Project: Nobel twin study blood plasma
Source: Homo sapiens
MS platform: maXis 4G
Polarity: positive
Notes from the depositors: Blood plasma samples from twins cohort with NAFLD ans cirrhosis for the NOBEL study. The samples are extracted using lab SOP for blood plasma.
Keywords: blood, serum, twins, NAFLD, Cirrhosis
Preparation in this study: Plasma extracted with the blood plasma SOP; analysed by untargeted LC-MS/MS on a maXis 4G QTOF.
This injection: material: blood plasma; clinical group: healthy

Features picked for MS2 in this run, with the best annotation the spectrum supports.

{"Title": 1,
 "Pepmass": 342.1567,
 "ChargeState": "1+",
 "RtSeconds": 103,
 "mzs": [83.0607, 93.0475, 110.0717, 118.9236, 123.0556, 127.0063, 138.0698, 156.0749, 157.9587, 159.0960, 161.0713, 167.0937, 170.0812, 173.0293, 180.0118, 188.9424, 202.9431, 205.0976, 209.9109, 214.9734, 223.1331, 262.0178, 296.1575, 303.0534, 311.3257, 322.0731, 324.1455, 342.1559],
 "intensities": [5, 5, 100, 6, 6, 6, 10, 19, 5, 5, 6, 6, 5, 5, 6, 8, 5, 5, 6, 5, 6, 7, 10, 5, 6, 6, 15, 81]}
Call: Composition C17H20N5O3+; not identified further. Class: Carboxylic acids and derivatives.
Fragment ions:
  83.0607 C4H7N2+
  110.0717 C5H8N3+
  123.0556 C6H7N2O+
  161.0713 C9H9N2O+ (C8H11N3O2 lost)
  167.0937 C7H11N4O+ (C10H9NO2 lost)
  170.0812 C8H12NO3+ (C9H8N4 lost)
  205.0976 C11H13N2O2+ (C6H7N3O lost)
  324.1455 C17H18N5O2+ (H2O lost)
  342.1559 C17H20N5O3+ (precursor)

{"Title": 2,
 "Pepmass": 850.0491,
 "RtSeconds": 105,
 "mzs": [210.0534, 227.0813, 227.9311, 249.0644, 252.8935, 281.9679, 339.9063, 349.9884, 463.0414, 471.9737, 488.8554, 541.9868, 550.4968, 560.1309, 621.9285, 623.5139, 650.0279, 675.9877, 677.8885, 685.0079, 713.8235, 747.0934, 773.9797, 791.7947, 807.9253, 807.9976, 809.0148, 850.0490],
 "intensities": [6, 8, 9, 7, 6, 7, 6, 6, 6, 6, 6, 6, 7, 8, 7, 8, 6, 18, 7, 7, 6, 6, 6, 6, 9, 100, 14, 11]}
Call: Unassigned.

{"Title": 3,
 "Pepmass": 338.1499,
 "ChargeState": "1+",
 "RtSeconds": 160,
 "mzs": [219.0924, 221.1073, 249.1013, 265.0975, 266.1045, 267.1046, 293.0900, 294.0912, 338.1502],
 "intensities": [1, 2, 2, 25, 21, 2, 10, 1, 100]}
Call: Zolpidem carboxylic acid, Cc1ccc2nc(-c3ccc(C(=O)O)cc3)c(CC(=O)N(C)C)n2c1 or a close isomer (C19H19N3O3, [M+H]+). Class: Azoles.
Chance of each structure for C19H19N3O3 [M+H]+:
  Zolpidem carboxylic acid, Cc1ccc2nc(-c3ccc(C(=O)O)cc3)c(CC(=O)N(C)C)n2c1, p=0.42
  Cc1ccc(-c2nc3ccc(C(=O)O)cn3c2CC(=O)N(C)C)cc1, p=0.09
  none of these, p=0.49
Fragment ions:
  219.0924 C15H11N2+ (C4H9NO3 lost)
  221.1073 C15H13N2+ (C4H7NO3 lost)
  249.1013 C16H13N2O+ (C3H7NO2 lost)
  265.0975 C16H13N2O2+ (C3H7NO lost)
  266.1045 C16H14N2O2+•
  338.1502 C19H20N3O3+ (precursor)

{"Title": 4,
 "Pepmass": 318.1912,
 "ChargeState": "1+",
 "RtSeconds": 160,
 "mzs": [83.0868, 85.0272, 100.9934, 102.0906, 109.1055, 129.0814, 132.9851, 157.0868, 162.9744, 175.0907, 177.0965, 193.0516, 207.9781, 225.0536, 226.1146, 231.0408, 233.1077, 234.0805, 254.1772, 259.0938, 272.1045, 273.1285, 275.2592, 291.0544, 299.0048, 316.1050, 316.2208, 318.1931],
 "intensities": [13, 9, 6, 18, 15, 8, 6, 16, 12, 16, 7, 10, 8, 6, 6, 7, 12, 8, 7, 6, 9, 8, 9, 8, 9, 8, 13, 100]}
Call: [M+H]+ of CAR 8:1;O2, C15H27NO6 (rule-based lipid annotation). The places of the oxygens and of any double bond are not determined.
Fragment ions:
  102.0906 C5H12NO+
  157.0868 C8H13O3+ (C7H15NO3 lost)
  318.1931 C15H28NO6+ (precursor)

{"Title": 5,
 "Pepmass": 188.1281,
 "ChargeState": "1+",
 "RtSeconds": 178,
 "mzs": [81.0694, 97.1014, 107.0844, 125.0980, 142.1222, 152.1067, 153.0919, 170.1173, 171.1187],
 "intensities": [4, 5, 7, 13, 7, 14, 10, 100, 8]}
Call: Likely formula C9H17NO3 ([M+H]+, ion C9H18NO3+). Class: Fatty Acyls.
Chance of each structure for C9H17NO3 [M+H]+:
  9-amino-9-oxononanoic acid, NC(=O)CCCCCCCC(=O)O, p=0.31
  8-amino-7-oxononanoic acid, CC(N)C(=O)CCCCCC(=O)O, p=0.07
  8-amino-2-methyl-8-oxooctanoic acid, CC(CCCCCC(N)=O)C(=O)O, p=0.05
  none of these, p=0.57
Fragment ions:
  81.0694 C6H9+ (C3H9NO3 lost)
  97.1014 C7H13+ (C2H5NO3 lost)
  142.1222 C8H16NO+ (CH2O2 lost)
  152.1067 C9H14NO+ (2 H2O lost)
  153.0919 C9H13O2+ (H2O + NH3 lost)
  170.1173 C9H16NO2+ (H2O lost)

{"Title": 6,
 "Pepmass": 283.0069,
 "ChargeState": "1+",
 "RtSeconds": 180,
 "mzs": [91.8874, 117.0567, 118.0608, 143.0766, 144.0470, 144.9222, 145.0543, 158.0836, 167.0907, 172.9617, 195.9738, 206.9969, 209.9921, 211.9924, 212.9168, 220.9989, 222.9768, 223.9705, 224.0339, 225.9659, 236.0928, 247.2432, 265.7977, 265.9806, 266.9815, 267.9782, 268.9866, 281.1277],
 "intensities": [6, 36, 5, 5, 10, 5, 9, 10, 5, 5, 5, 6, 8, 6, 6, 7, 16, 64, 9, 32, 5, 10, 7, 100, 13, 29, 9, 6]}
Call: Likely formula C11H11BrN2O2 ([M+H]+, ion C11H12BrN2O2+). Class: Indoles and derivatives.
Chance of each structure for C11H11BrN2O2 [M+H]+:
  2-amino-3-(6-bromo-1H-indol-3-yl)propanoic acid, NC(Cc1c[nH]c2cc(Br)ccc12)C(=O)O, p=0.28
  5-Bromo-tryptophan, NC(Cc1c[nH]c2ccc(Br)cc12)C(=O)O, p=0.23
  none of these, p=0.49
Fragment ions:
  117.0567 C8H7N+•
  158.0836 C10H10N2+•
  209.9921 C9H9BrN+ (C2H3NO2 lost)
  223.9705 C9H7BrNO+ (C2H5NO lost)
  265.9806 C11H9BrNO2+ (NH3 lost)

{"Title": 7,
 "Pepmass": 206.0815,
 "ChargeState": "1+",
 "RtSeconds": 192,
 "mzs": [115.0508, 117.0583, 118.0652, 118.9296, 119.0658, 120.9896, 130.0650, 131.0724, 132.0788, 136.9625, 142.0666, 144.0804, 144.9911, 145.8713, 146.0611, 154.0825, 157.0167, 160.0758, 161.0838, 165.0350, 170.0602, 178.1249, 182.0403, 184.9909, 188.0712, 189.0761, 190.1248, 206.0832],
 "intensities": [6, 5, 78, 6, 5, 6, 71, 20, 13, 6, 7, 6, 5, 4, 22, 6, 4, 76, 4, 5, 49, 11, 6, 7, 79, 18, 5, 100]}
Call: [M+H]+, C11H11NO3, O=C(O)C(O)Cc1c[nH]c2ccccc12, Indolelactic acid [level 2] Isomers are not excluded.
Fragment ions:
  118.0652 C8H8N+ from *c1c[nH]c2ccccc12
  130.0650 C9H8N+ indolylmethyl (quinolinium)
  131.0724 C9H9N+•
  144.0804 C10H10N+ (CH2O3 lost)
  160.0758 C10H10NO+ (CH2O2 lost)
  170.0602 C11H8NO+ (2 H2O lost)
  188.0712 C11H10NO2+ (H2O lost)
  206.0832 C11H12NO3+ (precursor)

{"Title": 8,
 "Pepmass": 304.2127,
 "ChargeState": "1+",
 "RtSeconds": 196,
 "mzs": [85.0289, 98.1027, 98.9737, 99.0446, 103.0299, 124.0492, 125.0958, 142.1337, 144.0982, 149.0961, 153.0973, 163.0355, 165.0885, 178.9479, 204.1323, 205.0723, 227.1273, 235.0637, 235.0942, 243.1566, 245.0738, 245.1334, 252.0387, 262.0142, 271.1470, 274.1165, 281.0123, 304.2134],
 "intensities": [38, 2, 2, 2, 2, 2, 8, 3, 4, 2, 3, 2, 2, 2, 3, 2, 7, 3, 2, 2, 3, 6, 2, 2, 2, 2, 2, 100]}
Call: Composition C15H30NO5+; not identified further.
Fragment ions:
  85.0289 C4H5O2+
  99.0446 C5H7O2+
  125.0958 C8H13O+ (C7H17NO4 lost)
  149.0961 C10H13O+ (C5H17NO4 lost)
  227.1273 C12H19O4+ (C3H11NO lost)
  304.2134 C15H30NO5+ (precursor)

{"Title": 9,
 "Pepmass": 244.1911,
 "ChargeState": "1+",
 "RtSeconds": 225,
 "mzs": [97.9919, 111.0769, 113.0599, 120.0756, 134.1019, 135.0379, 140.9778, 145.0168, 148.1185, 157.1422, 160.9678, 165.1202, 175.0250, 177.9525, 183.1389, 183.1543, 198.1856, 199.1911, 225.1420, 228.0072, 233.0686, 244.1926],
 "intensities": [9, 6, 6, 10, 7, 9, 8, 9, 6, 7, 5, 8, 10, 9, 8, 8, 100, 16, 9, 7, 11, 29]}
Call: Composition C13H26NO3+; not identified further.
Fragment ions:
  113.0599 C6H9O2+ (C7H17NO lost)
  183.1389 C11H19O2+ (C2H7NO lost)
  198.1856 C12H24NO+ (CH2O2 lost)
  244.1926 C13H26NO3+ (precursor)

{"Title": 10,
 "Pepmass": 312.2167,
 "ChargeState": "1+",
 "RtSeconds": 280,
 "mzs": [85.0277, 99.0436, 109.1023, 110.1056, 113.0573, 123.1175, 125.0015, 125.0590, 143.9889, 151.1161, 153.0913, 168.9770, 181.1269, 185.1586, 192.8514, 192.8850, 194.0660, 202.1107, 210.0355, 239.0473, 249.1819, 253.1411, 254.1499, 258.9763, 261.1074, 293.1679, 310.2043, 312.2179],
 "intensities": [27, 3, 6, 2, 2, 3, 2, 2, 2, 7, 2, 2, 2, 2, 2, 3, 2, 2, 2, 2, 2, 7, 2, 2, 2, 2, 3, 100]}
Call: Composition C17H30NO4+; not identified further. Class: Fatty Acyls.
Fragment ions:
  85.0277 C4H5O2+
  99.0436 C5H7O2+
  123.1175 C9H15+ (C8H15NO4 lost)
  125.0590 C7H9O2+ (C10H21NO2 lost)
  153.0913 C9H13O2+ (C8H17NO2 lost)
  312.2179 C17H30NO4+ (precursor)

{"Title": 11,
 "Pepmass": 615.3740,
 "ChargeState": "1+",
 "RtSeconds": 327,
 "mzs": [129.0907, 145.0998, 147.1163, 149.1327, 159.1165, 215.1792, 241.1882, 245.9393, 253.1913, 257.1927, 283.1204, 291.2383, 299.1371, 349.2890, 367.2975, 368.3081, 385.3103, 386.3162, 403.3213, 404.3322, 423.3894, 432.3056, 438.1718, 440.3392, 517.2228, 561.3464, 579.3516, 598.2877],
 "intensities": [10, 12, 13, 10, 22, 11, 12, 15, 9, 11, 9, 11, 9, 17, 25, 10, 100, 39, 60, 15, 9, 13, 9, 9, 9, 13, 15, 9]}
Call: Composition C32H55O11+; not identified further. Class: Steroids and steroid derivatives.
Fragment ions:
  129.0907 C7H13O2+
  147.1163 C11H15+
  149.1327 C11H17+
  159.1165 C12H15+
  215.1792 C16H23+
  385.3103 C26H41O2+
  403.3213 C26H43O3+
  579.3516 C32H51O9+ (2 H2O lost)

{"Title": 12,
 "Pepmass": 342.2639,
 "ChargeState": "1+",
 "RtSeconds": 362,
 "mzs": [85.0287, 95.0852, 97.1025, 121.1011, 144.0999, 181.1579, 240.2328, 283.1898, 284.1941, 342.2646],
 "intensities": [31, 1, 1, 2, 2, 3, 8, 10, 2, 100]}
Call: Composition C19H36NO4+; not identified further. Class: Fatty Acyls.
Fragment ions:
  85.0287 C4H5O2+
  95.0852 C7H11+
  121.1011 C9H13+
  181.1579 C12H21O+ (C7H15NO3 lost)
  240.2328 C15H30NO+ (C4H6O3 lost)
  283.1898 C16H27O4+ (C3H9N lost)
  342.2646 C19H36NO4+ (precursor)

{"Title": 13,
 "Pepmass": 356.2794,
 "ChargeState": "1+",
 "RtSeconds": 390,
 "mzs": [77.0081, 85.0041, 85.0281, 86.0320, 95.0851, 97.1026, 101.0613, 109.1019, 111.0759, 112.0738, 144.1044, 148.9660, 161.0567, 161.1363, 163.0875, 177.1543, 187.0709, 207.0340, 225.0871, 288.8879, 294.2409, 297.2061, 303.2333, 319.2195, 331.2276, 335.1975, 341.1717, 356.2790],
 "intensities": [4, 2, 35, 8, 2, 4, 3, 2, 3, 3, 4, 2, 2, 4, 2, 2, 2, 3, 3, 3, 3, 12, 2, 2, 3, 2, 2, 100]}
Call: Composition C20H38NO4+; not identified further. Class: Fatty Acyls.
Fragment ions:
  85.0281 C4H5O2+
  95.0851 C7H11+
  109.1019 C8H13+
  297.2061 C17H29O4+ (C3H9N lost)
  303.2333 C20H31O2+ (2 H2O + NH3 lost)
  356.2790 C20H38NO4+ (precursor)

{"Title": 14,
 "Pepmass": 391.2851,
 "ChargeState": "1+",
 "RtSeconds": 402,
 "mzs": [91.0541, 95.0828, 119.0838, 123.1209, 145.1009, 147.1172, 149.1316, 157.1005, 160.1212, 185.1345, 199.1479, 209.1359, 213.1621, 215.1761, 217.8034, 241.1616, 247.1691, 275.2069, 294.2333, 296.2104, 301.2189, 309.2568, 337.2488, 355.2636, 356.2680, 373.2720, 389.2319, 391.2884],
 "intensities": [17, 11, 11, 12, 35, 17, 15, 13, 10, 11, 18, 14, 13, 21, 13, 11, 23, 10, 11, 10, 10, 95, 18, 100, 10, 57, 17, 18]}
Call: Composition C24H39O4+; not identified further. Class: Steroids and steroid derivatives.
Fragment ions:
  91.0541 C7H7+
  145.1009 C11H13+
  147.1172 C11H15+
  149.1316 C11H17+
  157.1005 C12H13+
  199.1479 C15H19+ (C9H20O4 lost)
  247.1691 C16H23O2+ (C8H16O2 lost)
  294.2333 C22H30+•
  309.2568 C23H33+ (CH6O4 lost)
  355.2636 C24H35O2+ (2 H2O lost)
  391.2884 C24H39O4+ (precursor)

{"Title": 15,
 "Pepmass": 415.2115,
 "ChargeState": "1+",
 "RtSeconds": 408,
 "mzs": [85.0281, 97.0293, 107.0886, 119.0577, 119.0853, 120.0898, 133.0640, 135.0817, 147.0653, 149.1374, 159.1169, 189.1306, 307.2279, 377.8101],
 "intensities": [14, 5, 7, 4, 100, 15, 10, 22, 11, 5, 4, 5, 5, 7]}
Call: Composition C24H31O6+; not identified further.
Chance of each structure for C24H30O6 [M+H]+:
  Austinoneol, C=C1C2(C)CC3=C(C)C4(C=CC(=O)OC4(C)C)CCC3(C)C1(C(=O)OC)C(=O)C2O, p=0.15
  none of these, p=0.85
Fragment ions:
  85.0281 C4H5O2+
  97.0293 C5H5O2+
  119.0853 C9H11+
  133.0640 C9H9O+
  147.0653 C6H11O4+
  159.1169 C12H15+

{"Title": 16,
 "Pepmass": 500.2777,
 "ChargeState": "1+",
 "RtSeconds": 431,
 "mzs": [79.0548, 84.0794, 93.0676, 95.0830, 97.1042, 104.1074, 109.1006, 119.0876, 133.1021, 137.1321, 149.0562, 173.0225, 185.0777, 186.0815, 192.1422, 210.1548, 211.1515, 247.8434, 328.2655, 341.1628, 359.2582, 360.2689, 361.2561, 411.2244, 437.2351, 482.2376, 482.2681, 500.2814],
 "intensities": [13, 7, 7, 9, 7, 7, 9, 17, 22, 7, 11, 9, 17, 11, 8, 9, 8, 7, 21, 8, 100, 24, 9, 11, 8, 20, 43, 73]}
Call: Precursor ion composition C25H43NO7P+; no structure assigned.
Fragment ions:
  79.0548 C6H7+
  104.1074 C5H14NO+
  109.1006 C8H13+
  133.1021 C10H13+
  137.1321 C10H17+
  359.2582 C23H35O3+ (C2H8NO4P lost)
  482.2681 C25H41NO6P+ (H2O lost)
  500.2814 C25H43NO7P+ (precursor)

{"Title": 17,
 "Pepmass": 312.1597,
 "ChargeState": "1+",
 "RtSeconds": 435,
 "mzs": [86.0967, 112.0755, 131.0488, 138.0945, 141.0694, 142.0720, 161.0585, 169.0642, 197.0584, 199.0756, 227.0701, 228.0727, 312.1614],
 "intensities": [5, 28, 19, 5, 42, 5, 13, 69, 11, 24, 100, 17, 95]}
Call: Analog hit: Piperine | O=C(C=CC=Cc1ccc2c(c1)OCO2)N1CCCCC1 | [M+H]+ | delta +26.0157 | +C2H2. Formula C19H21NO3, [M+H]+. The link is tentative.
Fragment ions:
  86.0967 C5H12N+
  112.0755 C6H10NO+
  131.0488 C9H7O+ (C10H15NO2 lost)
  141.0694 C11H9+ (C8H13NO3 lost)
  169.0642 C12H9O+ (C7H13NO2 lost)
  199.0756 C13H11O2+ (C6H11NO lost)
  227.0701 C14H11O3+ (C5H11N lost)
  312.1614 C19H22NO3+ (precursor)

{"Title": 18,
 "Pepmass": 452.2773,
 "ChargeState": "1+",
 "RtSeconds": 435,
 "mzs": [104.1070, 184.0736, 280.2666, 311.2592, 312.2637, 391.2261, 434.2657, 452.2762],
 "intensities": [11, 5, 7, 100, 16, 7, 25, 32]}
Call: Composition C21H43NO7P+; not identified further. Class: Glycerophospholipids.
Fragment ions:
  104.1070 C5H14NO+
  184.0736 C5H15NO4P+
  311.2592 C19H35O3+ (C2H8NO4P lost)
  391.2261 C19H36O6P+ (C2H7NO lost)
  434.2657 C21H41NO6P+ (H2O lost)
  452.2762 C21H43NO7P+ (precursor)

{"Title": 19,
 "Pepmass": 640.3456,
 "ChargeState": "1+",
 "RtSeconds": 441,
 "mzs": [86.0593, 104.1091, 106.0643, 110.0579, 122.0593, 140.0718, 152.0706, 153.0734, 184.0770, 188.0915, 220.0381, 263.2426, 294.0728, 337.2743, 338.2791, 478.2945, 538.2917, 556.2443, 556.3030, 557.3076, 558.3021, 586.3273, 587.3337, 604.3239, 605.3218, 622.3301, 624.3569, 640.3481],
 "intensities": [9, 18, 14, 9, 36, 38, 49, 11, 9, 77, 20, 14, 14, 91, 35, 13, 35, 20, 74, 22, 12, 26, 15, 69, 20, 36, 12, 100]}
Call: Likely formula C29H54NO12P ([M+H]+, ion C29H55NO12P+).
Chance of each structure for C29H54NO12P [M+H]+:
  CCCCCC=CCC=CCCCCCCCC(=O)OCC(O)COP(=O)(O)OCCNCC1(O)OCC(O)C(O)C1O, p=0.20
  CCCCCC=CCC=CCCCCCCCC(=O)OC(CO)COP(=O)(O)OCCNCC1(O)OCC(O)C(O)C1O, p=0.19
  Hexosyl LPE 18:2, CCCCCC=CCC=CCCCCCCCC(=O)OC(CO)COP(=O)(O)OCCNC1OC(CO)C(O)C(O)C1O, p=0.09
  none of these, p=0.52
Fragment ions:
  86.0593 C4H8NO+
  106.0643 C7H8N+
  122.0593 C7H8NO+
  152.0706 C8H10NO2+
  188.0915 C8H14NO4+
  220.0381 C7H11NO5P+
  294.0728 C10H17NO7P+
  337.2743 C21H37O3+
  478.2945 C23H45NO7P+ (C6H10O5 lost)
  538.2917 C28H45NO7P+ (CH10O5 lost)
  556.3030 C28H47NO8P+ (CH8O4 lost)
  558.3021 C24H49NO11P+ (C5H6O lost)
  604.3239 C29H51NO10P+ (2 H2O lost)
  640.3481 C29H55NO12P+ (precursor)

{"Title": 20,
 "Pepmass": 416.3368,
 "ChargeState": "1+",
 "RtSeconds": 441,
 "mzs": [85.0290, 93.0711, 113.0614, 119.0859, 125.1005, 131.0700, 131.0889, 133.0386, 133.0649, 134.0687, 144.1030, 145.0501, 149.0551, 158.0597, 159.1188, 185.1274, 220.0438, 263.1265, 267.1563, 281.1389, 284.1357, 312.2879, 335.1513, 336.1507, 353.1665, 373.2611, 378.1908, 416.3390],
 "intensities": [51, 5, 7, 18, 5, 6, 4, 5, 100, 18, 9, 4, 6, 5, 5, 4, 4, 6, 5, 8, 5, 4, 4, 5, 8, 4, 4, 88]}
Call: acylcarnitine; CAR 16:0;O; C23H45NO5; [M+H]+. The places of the oxygens and of any double bond are not determined.
Fragment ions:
  85.0290 C4H5O2+
  119.0859 C9H11+
  131.0700 C6H11O3+
  133.0649 C9H9O+
  145.0501 C6H9O4+
  416.3390 C23H46NO5+ (precursor)

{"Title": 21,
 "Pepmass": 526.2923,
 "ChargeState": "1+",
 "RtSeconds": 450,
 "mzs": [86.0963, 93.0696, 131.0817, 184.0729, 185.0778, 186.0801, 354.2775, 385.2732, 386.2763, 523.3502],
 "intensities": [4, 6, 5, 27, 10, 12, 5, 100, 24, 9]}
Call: Composition C27H45NO7P+; not identified further. Class: Glycerophospholipids.
Fragment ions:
  86.0963 C5H12N+
  93.0696 C7H9+
  184.0729 C5H15NO4P+
  385.2732 C25H37O3+ (C2H8NO4P lost)

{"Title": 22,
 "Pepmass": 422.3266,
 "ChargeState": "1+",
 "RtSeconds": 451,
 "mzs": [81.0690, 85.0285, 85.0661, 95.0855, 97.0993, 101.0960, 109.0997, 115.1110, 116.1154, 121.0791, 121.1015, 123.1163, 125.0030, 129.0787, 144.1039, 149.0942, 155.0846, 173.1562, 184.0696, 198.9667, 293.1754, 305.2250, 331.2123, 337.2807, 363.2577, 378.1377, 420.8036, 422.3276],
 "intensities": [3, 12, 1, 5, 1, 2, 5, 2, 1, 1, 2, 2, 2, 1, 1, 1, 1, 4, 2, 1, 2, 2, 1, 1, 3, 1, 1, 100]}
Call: Composition C25H44NO4+; not identified further.
Fragment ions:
  81.0690 C6H9+
  85.0285 C4H5O2+
  95.0855 C7H11+
  101.0960 C6H13O+
  115.1110 C7H15O+
  121.1015 C9H13+
  123.1163 C9H15+
  155.0846 C12H11+
  293.1754 C17H25O4+ (C8H19N lost)
  422.3276 C25H44NO4+ (precursor)
